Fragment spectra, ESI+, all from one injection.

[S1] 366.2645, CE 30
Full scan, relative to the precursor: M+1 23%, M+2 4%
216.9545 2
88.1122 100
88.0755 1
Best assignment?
Composition C21H36NO4+; not identified further. Elutes at 743 s.
Assigned peaks: 88.1122 = C5H14N+
Possible structures for C21H32O4 [M+NH4]+ (probability): 0.10 CC(=O)C1(O)CCC2C3CCC4CC(O)CCC4(C)C3C(=O)CC21C; 0.90 none of these

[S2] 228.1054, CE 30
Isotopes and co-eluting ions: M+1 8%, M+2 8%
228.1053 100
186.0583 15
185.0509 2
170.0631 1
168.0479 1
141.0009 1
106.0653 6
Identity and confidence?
Formula C11H17NO2S ([M+H]+), rings plus double bonds: 4. No structure assigned. Elutes at 743 s.
Assigned peaks: 106.0653 = C7H8N+ (C4H10O2S lost); 168.0479 = C8H10NOS+ (C3H8O lost); 170.0631 = C8H12NOS+ (C3H6O lost); 185.0509 = C8H11NO2S+•; 186.0583 = C8H12NO2S+ (C3H6 lost); 228.1053 = precursor

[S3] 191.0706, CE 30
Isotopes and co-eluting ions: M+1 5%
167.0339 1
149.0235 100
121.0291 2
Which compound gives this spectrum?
Composition C11H11O3+; not identified further. Elutes at 743 s.
Assigned peaks: 149.0235 = C8H5O3+ (C3H6 lost)
Possible structures for C11H12O4 [M+H-H2O]+ (probability): 0.40 2-propoxycarbonylbenzoic acid, CCCOC(=O)c1ccccc1C(=O)O; 0.60 none of these

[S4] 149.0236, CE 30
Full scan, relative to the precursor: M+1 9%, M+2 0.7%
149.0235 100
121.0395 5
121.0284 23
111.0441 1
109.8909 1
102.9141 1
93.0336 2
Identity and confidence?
Composition C8H5O3+; not identified further. Elutes at 744 s.
Assigned peaks: 93.0336 = C6H5O+ (C2O2 lost); 121.0284 = C7H5O2+ (CO lost); 149.0235 = precursor

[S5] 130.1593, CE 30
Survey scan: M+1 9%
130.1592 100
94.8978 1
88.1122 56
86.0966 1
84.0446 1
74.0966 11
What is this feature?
Composition C8H20N+; not identified further. Likely class: Organonitrogen compounds. Elutes at 744 s.
Assigned peaks: 74.0966 = C4H12N+ (C4H8 lost); 88.1122 = C5H14N+ (C3H6 lost); 130.1592 = precursor

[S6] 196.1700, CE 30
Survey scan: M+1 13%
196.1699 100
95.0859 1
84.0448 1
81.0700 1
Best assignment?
Composition C12H22NO+; not identified further. Elutes at 744 s.
Assigned peaks: 81.0700 = C6H9+ (C6H13NO lost); 84.0448 = C4H6NO+ (C8H16 lost); 95.0859 = C7H11+ (C5H11NO lost); 196.1699 = precursor

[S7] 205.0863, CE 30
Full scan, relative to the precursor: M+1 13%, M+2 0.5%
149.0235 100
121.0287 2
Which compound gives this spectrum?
Composition C12H13O3+; not identified further. Elutes at 744 s.
Assigned peaks: 149.0235 = C8H5O3+ (C4H8 lost)

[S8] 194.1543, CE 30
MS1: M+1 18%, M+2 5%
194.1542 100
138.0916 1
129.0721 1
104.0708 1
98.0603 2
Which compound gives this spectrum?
Composition C12H20NO+; not identified further. Elutes at 744 s.
Assigned peaks: 98.0603 = C5H8NO+ (C7H12 lost); 138.0916 = C8H12NO+ (C4H8 lost); 194.1542 = precursor

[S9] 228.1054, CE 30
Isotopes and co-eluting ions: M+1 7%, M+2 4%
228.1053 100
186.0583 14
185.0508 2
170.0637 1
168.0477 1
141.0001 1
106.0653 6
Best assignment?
Best formula C11H17NO2S as [M+H]+; not identified further. Elutes at 746 s.
Assigned peaks: 106.0653 = C7H8N+ (C4H10O2S lost); 168.0477 = C8H10NOS+ (C3H8O lost); 170.0637 = C8H12NOS+ (C3H6O lost); 185.0508 = C8H11NO2S+•; 186.0583 = C8H12NO2S+ (C3H6 lost); 228.1053 = precursor

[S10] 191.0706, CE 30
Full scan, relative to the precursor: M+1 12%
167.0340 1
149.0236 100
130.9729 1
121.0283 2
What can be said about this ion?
Composition C11H11O3+; not identified further. Elutes at 746 s.
Assigned peaks: 149.0236 = C8H5O3+ (C3H6 lost)
Possible structures for C11H12O4 [M+H-H2O]+ (probability): 0.30 2-propoxycarbonylbenzoic acid, CCCOC(=O)c1ccccc1C(=O)O; 0.70 none of these

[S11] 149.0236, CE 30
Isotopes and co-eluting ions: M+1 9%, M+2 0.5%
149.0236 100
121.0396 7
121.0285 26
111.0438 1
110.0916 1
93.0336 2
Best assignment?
Composition C8H5O3+; not identified further. Elutes at 746 s.
Assigned peaks: 93.0336 = C6H5O+ (C2O2 lost); 121.0285 = C7H5O2+ (CO lost); 149.0236 = precursor

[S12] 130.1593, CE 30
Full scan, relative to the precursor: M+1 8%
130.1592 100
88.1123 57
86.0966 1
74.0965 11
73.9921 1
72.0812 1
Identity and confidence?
Composition C8H20N+; not identified further. Elutes at 746 s.
Assigned peaks: 74.0965 = C4H12N+ (C4H8 lost); 88.1123 = C5H14N+ (C3H6 lost); 130.1592 = precursor

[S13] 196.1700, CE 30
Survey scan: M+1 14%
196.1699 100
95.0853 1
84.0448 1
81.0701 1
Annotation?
Composition C12H22NO+; not identified further. Elutes at 746 s.
Assigned peaks: 81.0701 = C6H9+ (C6H13NO lost); 84.0448 = C4H6NO+ (C8H16 lost); 95.0853 = C7H11+ (C5H11NO lost); 196.1699 = precursor

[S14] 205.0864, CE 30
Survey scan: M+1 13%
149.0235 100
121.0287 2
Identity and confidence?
Composition C12H13O3+; not identified further. Elutes at 746 s.
Assigned peaks: 149.0235 = C8H5O3+ (C4H8 lost)

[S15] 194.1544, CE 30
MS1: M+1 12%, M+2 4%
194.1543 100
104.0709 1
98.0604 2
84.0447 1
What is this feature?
Composition C12H20NO+; not identified further. Elutes at 747 s.
Assigned peaks: 84.0447 = C4H6NO+ (C8H14 lost); 98.0604 = C5H8NO+ (C7H12 lost); 194.1543 = precursor

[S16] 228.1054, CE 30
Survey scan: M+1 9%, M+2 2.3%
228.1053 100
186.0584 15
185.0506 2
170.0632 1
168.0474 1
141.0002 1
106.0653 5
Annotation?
Formula only (level 4): C11H17NO2S, [M+H]+. Elutes at 748 s.
Assigned peaks: 106.0653 = C7H8N+ (C4H10O2S lost); 168.0474 = C8H10NOS+ (C3H8O lost); 170.0632 = C8H12NOS+ (C3H6O lost); 185.0506 = C8H11NO2S+•; 186.0584 = C8H12NO2S+ (C3H6 lost); 228.1053 = precursor

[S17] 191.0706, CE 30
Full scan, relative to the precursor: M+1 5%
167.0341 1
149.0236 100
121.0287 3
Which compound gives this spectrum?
Composition C11H11O3+; not identified further. Elutes at 748 s.
Assigned peaks: 149.0236 = C8H5O3+ (C3H6 lost)
Possible structures for C11H12O4 [M+H-H2O]+ (probability): 0.40 2-propoxycarbonylbenzoic acid, CCCOC(=O)c1ccccc1C(=O)O; 0.60 none of these

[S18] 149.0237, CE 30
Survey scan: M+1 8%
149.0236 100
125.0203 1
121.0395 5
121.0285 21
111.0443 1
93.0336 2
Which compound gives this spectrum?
Composition C8H5O3+; not identified further. Elutes at 749 s.
Assigned peaks: 93.0336 = C6H5O+ (C2O2 lost); 121.0285 = C7H5O2+ (CO lost); 149.0236 = precursor

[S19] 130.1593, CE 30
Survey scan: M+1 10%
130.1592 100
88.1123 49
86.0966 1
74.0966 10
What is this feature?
Composition C8H20N+; not identified further. Likely class: Organonitrogen compounds. Elutes at 749 s.
Assigned peaks: 74.0966 = C4H12N+ (C4H8 lost); 88.1123 = C5H14N+ (C3H6 lost); 130.1592 = precursor

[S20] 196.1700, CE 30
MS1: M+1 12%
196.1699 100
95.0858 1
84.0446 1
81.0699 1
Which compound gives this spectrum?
Composition C12H22NO+; not identified further. Elutes at 749 s.
Assigned peaks: 81.0699 = C6H9+ (C6H13NO lost); 84.0446 = C4H6NO+ (C8H16 lost); 95.0858 = C7H11+ (C5H11NO lost); 196.1699 = precursor

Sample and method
Organism or sample type: Arabidopsis thaliana
MS platform: Thermo Q Exactive HF hybrid Orbitrap
Method: lipidomics, CSH C18, positive mode
Material: plant tissue
Project: Arabidopsis Nit1 knockout metabolomics
